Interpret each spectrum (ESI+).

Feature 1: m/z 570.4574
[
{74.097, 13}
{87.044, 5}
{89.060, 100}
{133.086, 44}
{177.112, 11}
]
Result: Likely formula C29H60O9 ([M+NH4]+, ion C29H64NO9+). Class: Organooxygen compounds. RT = 11.3 min.
Candidates for C29H60O9 [M+NH4]+, with the chance of each: CCCCCCCCCCCC(C)OCCOCCOCCOCCOCCOCCOCCOCCO (0.26) | CCCCCCCCCCCCCOCCOCCOCCOCCOCCOCCOCCOCCO (0.14) | CCCCCCCCCCC(CC)OCCOCCOCCOCCOCCOCCOCCOCCO (in silico) (0.04) | CCCCCCC(CCCCCC)OCCOCCOCCOCCOCCOCCOCCOCCO (in silico) (0.03) | not listed (0.53)
Peak assignments: 177.112 = C8H17O4+ | 89.060 = C4H9O2+ | 87.044 = C4H7O2+

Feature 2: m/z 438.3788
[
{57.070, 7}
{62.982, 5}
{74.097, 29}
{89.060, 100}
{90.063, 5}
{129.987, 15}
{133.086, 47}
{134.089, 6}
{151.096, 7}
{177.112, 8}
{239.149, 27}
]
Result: Composition C23H52NO6+; not identified further. Class: Organooxygen compounds. RT = 11.3 min.
Peak assignments: 239.149 = C10H23O6+ | 151.096 = C6H15O4+ | 57.070 = C4H9+

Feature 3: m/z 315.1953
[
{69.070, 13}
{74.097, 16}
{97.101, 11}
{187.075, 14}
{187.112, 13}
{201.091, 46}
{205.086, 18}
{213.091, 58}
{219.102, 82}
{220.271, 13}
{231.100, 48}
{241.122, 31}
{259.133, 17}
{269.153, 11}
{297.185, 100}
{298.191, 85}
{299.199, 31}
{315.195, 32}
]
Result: Composition C20H27O3+; not identified further. RT = 11.3 min.
Peak assignments: 315.195 = C20H27O3+ (precursor) | 297.185 = C20H25O2+ (loss of H2O) | 269.153 = C18H21O2+ (loss of C2H6O) | 259.133 = C16H19O3+ (loss of C4H8) | 241.122 = C16H17O2+ (loss of C4H10O) | 219.102 = C13H15O3+ (loss of C7H12) | 213.091 = C14H13O2+ | 205.086 = C12H13O3+ | 201.091 = C13H13O2+ | 187.112 = C13H15O+ | 187.075 = C12H11O2+ | 97.101 = C7H13+ | 69.070 = C5H9+

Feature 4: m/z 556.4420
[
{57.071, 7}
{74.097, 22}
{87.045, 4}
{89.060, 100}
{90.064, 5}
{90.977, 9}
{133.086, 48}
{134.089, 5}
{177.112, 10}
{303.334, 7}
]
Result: Composition C28H62NO9+; not identified further. Class: Organooxygen compounds. RT = 11.4 min.
Peak assignments: 177.112 = C8H17O4+ | 89.060 = C4H9O2+ | 87.045 = C4H7O2+ | 57.071 = C4H9+

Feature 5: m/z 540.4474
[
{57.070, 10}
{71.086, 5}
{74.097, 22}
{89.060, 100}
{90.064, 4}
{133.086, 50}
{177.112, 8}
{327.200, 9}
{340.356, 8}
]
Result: Composition C28H62NO8+; not identified further. Class: Organooxygen compounds. RT = 11.4 min.
Peak assignments: 71.086 = C5H11+ | 57.070 = C4H9+

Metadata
Source given for the study: environmental samples
Instrument: Q Exactive HF
Study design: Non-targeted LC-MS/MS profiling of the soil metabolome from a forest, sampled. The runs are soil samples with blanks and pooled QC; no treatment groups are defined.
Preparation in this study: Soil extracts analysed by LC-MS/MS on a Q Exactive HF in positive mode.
Sample metadata: method: positive mode LC-MS/MS, Q Exactive HF; setting: forest; material: forest soil
Project: Tuebingen Forest Soil Meta-Metabolome
